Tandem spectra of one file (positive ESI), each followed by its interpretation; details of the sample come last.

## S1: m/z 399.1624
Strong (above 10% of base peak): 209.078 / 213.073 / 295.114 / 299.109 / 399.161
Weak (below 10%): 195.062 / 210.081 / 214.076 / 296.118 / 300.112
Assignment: C17H28NaO9+; most likely C17H28O9 as [M+Na]+. No structure assigned. Class: Carboxylic acids and derivatives. Confidence 0.99. It comes off at 6.6 min.
Possible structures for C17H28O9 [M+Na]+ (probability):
COC(=O)CC(C)OC(=O)CC(C)OC(=O)CC(C)OC(=O)CC(C)O (in silico): 0.20
something else: 0.80
Annotated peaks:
399.161 C17H28NaO9+ precursor
299.109 C12H20NaO7+
295.114 C13H20NaO6+
213.073 C8H14NaO5+
209.078 C9H14NaO4+
195.062 C8H12NaO4+

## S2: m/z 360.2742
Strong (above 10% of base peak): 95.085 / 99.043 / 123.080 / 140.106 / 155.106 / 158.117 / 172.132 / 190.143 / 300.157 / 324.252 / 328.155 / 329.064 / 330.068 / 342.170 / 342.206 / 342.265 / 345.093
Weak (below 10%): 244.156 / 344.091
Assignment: C19H38NO5+; most likely C19H37NO5 as [M+H]+. No structure assigned. Confidence 0.93. It comes off at 6.7 min.
Annotated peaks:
324.252 C19H34NO3+
190.143 C9H20NO3+
172.132 C9H18NO2+
158.117 C8H16NO2+
155.106 C9H15O2+
140.106 C8H14NO+
123.080 C8H11O+
99.043 C5H7O2+
95.085 C7H11+

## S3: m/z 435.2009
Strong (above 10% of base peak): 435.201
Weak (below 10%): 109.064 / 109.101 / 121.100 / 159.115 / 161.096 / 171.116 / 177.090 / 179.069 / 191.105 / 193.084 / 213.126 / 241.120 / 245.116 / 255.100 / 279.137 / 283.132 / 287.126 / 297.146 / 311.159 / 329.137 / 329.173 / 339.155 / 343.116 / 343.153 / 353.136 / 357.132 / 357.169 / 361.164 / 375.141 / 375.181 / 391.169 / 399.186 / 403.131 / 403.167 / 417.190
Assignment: The ion is C23H31O8+. Confidence 0.95. It comes off at 6.8 min.
Annotated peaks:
435.201 C23H31O8+ precursor
417.190 C23H29O7+
357.169 C21H25O5+
357.132 C20H21O6+
343.153 C20H23O5+
329.173 C20H25O4+
329.137 C19H21O5+
287.126 C17H19O4+
283.132 C18H19O3+
255.100 C16H15O3+
245.116 C15H17O3+
241.120 C16H17O2+
213.126 C15H17O+
193.084 C11H13O3+
191.105 C12H15O2+
179.069 C10H11O3+
177.090 C11H13O2+
171.116 C13H15+
161.096 C11H13O+
159.115 C12H15+
121.100 C9H13+
109.101 C8H13+
109.064 C7H9O+

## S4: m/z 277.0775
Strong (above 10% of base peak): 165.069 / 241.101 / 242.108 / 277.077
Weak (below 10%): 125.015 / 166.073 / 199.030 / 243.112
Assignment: The ion is C19H14Cl+. Class: Triphenyl compounds. Confidence 0.97. It comes off at 6.9 min.
Annotated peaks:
277.077 C19H14Cl+ precursor
242.108 C19H14+•
241.101 C19H13+
199.030 C13H8Cl+
165.069 C13H9+

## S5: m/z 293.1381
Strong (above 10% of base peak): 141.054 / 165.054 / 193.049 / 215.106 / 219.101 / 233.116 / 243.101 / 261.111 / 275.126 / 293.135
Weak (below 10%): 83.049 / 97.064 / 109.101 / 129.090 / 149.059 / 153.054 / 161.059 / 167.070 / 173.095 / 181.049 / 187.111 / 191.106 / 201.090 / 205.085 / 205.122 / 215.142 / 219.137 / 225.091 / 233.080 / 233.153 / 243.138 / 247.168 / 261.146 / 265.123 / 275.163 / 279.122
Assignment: The ion is C16H21O5+. Confidence 1.00. It comes off at 7.2 min.
Annotated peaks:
293.135 C16H21O5+ precursor
279.122 C15H19O5+
275.126 C16H19O4+
261.111 C15H17O4+
243.101 C15H15O3+
233.116 C14H17O3+
225.091 C15H13O2+
219.101 C13H15O3+
215.106 C14H15O2+
205.122 C13H17O2+
205.085 C12H13O3+
201.090 C13H13O2+
193.049 C10H9O4+
191.106 C12H15O2+
187.111 C13H15O+
181.049 C9H9O4+
173.095 C12H13O+
167.070 C9H11O3+
165.054 C9H9O3+
149.059 C9H9O2+
141.054 C7H9O3+
129.090 C7H13O2+
97.064 C6H9O+

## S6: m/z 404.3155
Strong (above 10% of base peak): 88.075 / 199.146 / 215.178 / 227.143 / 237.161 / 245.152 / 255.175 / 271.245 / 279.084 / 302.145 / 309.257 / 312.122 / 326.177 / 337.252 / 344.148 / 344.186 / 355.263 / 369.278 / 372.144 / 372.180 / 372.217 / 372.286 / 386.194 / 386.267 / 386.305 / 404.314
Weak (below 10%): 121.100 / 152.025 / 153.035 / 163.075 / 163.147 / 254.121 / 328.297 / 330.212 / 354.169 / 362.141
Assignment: The ion is C25H42NO3+. Class: Steroids and steroid derivatives. Confidence 1.00. It comes off at 7.4 min.
Annotated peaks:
404.314 C25H42NO3+ precursor
386.305 C25H40NO2+
369.278 C25H37O2+
355.263 C24H35O2+
337.252 C24H33O+
309.257 C23H33+
245.152 C16H21O2+
215.178 C16H23+
163.147 C12H19+
163.075 C10H11O2+
121.100 C9H13+
88.075 C4H10NO+

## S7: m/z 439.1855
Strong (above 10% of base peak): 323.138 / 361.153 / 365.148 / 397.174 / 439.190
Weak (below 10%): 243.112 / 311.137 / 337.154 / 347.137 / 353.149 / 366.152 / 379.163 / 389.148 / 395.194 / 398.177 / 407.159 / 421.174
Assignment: C24H27N2O6+; most likely C24H26N2O6 as [M+H]+. No structure assigned. Confidence 0.88. It comes off at 7.4 min.
Annotated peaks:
421.174 C24H25N2O5+
407.159 C23H23N2O5+
397.174 C22H25N2O5+
389.148 C23H21N2O4+
379.163 C22H23N2O4+
365.148 C21H21N2O4+
361.153 C22H21N2O3+
347.137 C21H19N2O3+
337.154 C20H21N2O3+
323.138 C19H19N2O3+
243.112 C14H15N2O2+

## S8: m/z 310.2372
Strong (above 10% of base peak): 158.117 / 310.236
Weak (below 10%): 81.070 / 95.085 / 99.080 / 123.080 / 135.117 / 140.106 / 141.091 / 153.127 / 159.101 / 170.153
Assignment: The ion is C18H32NO3+. Confidence 0.99. It comes off at 7.9 min.
Annotated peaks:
310.236 C18H32NO3+ precursor
158.117 C8H16NO2+
141.091 C8H13O2+
140.106 C8H14NO+
123.080 C8H11O+
99.080 C6H11O+

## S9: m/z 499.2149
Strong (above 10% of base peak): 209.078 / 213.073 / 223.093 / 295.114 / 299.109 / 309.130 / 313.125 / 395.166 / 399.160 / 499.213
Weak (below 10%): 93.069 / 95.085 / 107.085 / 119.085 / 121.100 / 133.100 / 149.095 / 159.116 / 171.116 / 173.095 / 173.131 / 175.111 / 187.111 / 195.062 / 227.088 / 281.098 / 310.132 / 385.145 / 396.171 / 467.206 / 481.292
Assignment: C22H36NaO11+; most likely C22H36O11 as [M+Na]+. No structure assigned. Confidence 0.99. It comes off at 8.0 min.
Annotated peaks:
499.213 C22H36NaO11+ precursor
399.160 C17H28NaO9+
395.166 C18H28NaO8+
385.145 C16H26NaO9+
313.125 C13H22NaO7+
309.130 C14H22NaO6+
299.109 C12H20NaO7+
295.114 C13H20NaO6+
281.098 C12H18NaO6+
227.088 C9H16NaO5+
223.093 C10H16NaO4+
213.073 C8H14NaO5+
209.078 C9H14NaO4+
195.062 C8H12NaO4+

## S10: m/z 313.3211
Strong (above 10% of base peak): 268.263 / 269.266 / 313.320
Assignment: C19H41N2O+; most likely C19H40N2O as [M+H]+. No structure assigned. Confidence 0.94. It comes off at 8.5 min.
Possible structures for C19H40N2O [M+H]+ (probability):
N-[3-(dimethylamino)propyl]tetradecanamide, CCCCCCCCCCCCCC(=O)NCCCN(C)C: 0.42
N-[2-(dimethylamino)ethyl]pentadecanamide, CCCCCCCCCCCCCCC(=O)NCCN(C)C: 0.10
N-[2-(dimethylamino)ethyl]-N-methyltetradecanamide, CCCCCCCCCCCCCC(=O)N(C)CCN(C)C: 0.05
N-[3-(dimethylamino)propyl]-2-hexyloctanamide, CCCCCCC(CCCCCC)C(=O)NCCCN(C)C: 0.03
something else: 0.40
Annotated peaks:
313.320 C19H41N2O+ precursor
268.263 C17H34NO+

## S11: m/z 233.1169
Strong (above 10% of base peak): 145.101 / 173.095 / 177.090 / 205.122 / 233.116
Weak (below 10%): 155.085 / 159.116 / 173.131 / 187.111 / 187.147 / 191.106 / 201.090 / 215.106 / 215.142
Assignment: Level 3: related to the [M+H-H2O]+ ion of Ibuprofen carboxy acid, CC(Cc1ccc(C(C)C(=O)O)cc1)C(=O)O, with +CH2 (+14.0157 Da). That gives C14H17O3+. Most simply one more CH2 (methylated form or homolog), position undetermined. The scaffold is a hypothesis. It comes off at 8.6 min.
Annotated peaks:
233.116 C14H17O3+ precursor
215.106 C14H15O2+
205.122 C13H17O2+
201.090 C13H13O2+
191.106 C12H15O2+
187.111 C13H15O+
177.090 C11H13O2+
173.095 C12H13O+
159.116 C12H15+
155.085 C12H11+
145.101 C11H13+

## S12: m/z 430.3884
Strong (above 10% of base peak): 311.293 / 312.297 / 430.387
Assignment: The ion is C25H52NO4+. Confidence 0.98. It comes off at 9.6 min.
Annotated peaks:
430.387 C25H52NO4+ precursor
311.293 C20H39O2+

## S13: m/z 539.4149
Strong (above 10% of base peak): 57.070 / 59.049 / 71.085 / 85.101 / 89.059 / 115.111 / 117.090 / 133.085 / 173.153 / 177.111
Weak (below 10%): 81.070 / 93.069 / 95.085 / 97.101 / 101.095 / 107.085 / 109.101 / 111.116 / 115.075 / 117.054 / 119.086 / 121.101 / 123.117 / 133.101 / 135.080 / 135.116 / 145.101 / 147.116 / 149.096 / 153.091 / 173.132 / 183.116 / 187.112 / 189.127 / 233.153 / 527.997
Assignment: C28H59O9+; most likely C28H58O9 as [M+H]+. No structure assigned. Confidence 0.95. It comes off at 9.8 min.
Possible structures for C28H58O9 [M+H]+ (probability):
Octaethylene glycol monododecyl ether, CCCCCCCCCCCCOCCOCCOCCOCCOCCOCCOCCOCCO: 0.30
CCCCOCC(C)OCC(C)OCC(C)OCC(C)OCC(C)OCC(C)OCC(C)OCC(C)O: 0.09
CCCCOC(C)COC(C)COC(C)COC(C)COC(C)COC(C)COC(C)COC(C)CO: 0.04
something else: 0.57
Annotated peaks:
233.153 C15H21O2+
189.127 C13H17O+
187.112 C13H15O+
183.116 C14H15+
177.111 C8H17O4+
173.153 C10H21O2+
173.132 C13H17+
153.091 C9H13O2+
149.096 C10H13O+
147.116 C11H15+
145.101 C11H13+
135.116 C10H15+
135.080 C9H11O+
133.101 C10H13+
133.085 C6H13O3+
123.117 C9H15+
121.101 C9H13+
119.086 C9H11+
117.090 C6H13O2+
117.054 C5H9O3+
115.111 C7H15O+
115.075 C6H11O2+
111.116 C8H15+
109.101 C8H13+
107.085 C8H11+
101.095 C6H13O+
97.101 C7H13+
95.085 C7H11+
93.069 C7H9+
89.059 C4H9O2+
85.101 C6H13+
81.070 C6H9+
71.085 C5H11+
59.049 C3H7O+
57.070 C4H9+

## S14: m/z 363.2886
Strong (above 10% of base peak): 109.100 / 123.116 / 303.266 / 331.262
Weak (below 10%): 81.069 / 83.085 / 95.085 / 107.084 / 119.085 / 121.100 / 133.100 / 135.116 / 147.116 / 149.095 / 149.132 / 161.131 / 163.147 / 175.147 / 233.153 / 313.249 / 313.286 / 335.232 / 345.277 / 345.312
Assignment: The ion is C23H39O3+. Confidence 1.00. It comes off at 10.8 min.
Annotated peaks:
345.277 C23H37O2+
331.262 C22H35O2+
303.266 C21H35O+
233.153 C15H21O2+
175.147 C13H19+
163.147 C12H19+
161.131 C12H17+
149.132 C11H17+
149.095 C10H13O+
147.116 C11H15+
135.116 C10H15+
133.100 C10H13+
123.116 C9H15+
121.100 C9H13+
119.085 C9H11+
109.100 C8H13+
107.084 C8H11+
95.085 C7H11+
83.085 C6H11+
81.069 C6H9+

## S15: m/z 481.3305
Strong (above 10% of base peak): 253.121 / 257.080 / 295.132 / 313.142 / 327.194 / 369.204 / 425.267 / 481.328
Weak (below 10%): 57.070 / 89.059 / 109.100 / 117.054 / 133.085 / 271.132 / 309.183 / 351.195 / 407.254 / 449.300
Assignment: Best ion formula, uncertain: C31H45O4+. Confidence 0.78. It comes off at 10.9 min.
Annotated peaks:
481.328 C31H45O4+ precursor
425.267 C27H37O4+
369.204 C23H29O4+
327.194 C21H27O3+
313.142 C19H21O4+
309.183 C21H25O2+
295.132 C19H19O3+
271.132 C17H19O3+
257.080 C15H13O4+
253.121 C17H17O2+
117.054 C5H9O3+

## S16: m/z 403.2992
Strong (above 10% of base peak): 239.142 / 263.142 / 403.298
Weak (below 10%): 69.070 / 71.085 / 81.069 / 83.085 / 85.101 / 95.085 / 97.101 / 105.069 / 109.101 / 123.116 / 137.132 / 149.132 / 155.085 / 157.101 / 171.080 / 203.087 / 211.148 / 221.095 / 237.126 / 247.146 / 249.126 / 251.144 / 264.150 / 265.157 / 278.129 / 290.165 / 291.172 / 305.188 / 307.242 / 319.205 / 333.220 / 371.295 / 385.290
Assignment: Formula only (level 4): ion C29H39O+; adduct uncertain. It comes off at 11.6 min.
Annotated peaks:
403.298 C29H39O+ precursor
333.220 C24H29O+
319.205 C23H27O+
305.188 C22H25O+
290.165 C21H22O+•
265.157 C19H21O+
264.150 C19H20O+•
263.142 C19H19O+
249.126 C18H17O+
247.146 C19H19+
239.142 C17H19O+
237.126 C17H17O+
221.095 C16H13O+
211.148 C16H19+
171.080 C12H11O+
157.101 C12H13+
155.085 C12H11+
149.132 C11H17+
137.132 C10H17+
123.116 C9H15+
109.101 C8H13+
105.069 C8H9+
97.101 C7H13+
95.085 C7H11+
85.101 C6H13+
83.085 C6H11+
81.069 C6H9+
71.085 C5H11+
69.070 C5H9+

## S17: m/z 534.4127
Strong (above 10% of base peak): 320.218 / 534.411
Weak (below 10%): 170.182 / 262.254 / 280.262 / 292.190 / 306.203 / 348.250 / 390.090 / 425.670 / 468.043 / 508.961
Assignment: C30H57NNaO5+; most likely C30H57NO5 as [M+Na]+. No structure assigned. Class: Carboxylic acids and derivatives. Confidence 0.98. It comes off at 12.1 min.
Possible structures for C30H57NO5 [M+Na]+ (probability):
2-(8-tridecanoyloxypentadecanoylamino)acetic acid, CCCCCCCCCCCCC(=O)OC(CCCCCCC)CCCCCCC(=O)NCC(=O)O: 0.21
CC(C)CCCCCCCCCC(=O)OC(CCCCCCCCCC(C)C)CC(=O)NCC(=O)O (in silico): 0.04
5-dodecoxy-5-oxo-2-(tridecanoylamino)pentanoic acid, CCCCCCCCCCCCOC(=O)CCC(NC(=O)CCCCCCCCCCCC)C(=O)O: 0.03
something else: 0.72
Annotated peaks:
534.411 C30H57NNaO5+ precursor
348.250 C19H35NNaO3+
320.218 C17H31NNaO3+
306.203 C16H29NNaO3+
292.190 C17H26NO3+
280.262 C18H34NO+

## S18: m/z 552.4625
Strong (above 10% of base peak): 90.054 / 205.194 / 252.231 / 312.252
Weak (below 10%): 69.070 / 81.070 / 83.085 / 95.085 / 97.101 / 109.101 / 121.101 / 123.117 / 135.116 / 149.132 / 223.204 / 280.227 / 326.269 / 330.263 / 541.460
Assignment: C33H62NO5+; most likely C33H61NO5 as [M+H]+. No structure assigned. Confidence 0.98. It comes off at 12.6 min.
Possible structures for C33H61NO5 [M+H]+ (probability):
COC(=O)CNC(=O)CC(CCCCCCCCCC(C)C)OC(=O)CCC=CCCCCCCCC(C)C (in silico): 0.15
something else: 0.85
Annotated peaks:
330.263 C18H36NO4+
312.252 C18H34NO3+
280.227 C17H30NO2+
252.231 C16H30NO+
223.204 C15H27O+
205.194 C15H25+
149.132 C11H17+
135.116 C10H15+
123.117 C9H15+
121.101 C9H13+
109.101 C8H13+
95.085 C7H11+
90.054 C3H8NO2+
69.070 C5H9+

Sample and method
Source given for the study: environmental samples
Mass spectrometer: LTQ Orbitrap Elite
Latitude and longitude as deposited: 32.58 N, 117.13 W
Setting: surf zone
Material: seawater or river water
Site: Imperial Beach
Extract: PPL solid-phase extraction
Method: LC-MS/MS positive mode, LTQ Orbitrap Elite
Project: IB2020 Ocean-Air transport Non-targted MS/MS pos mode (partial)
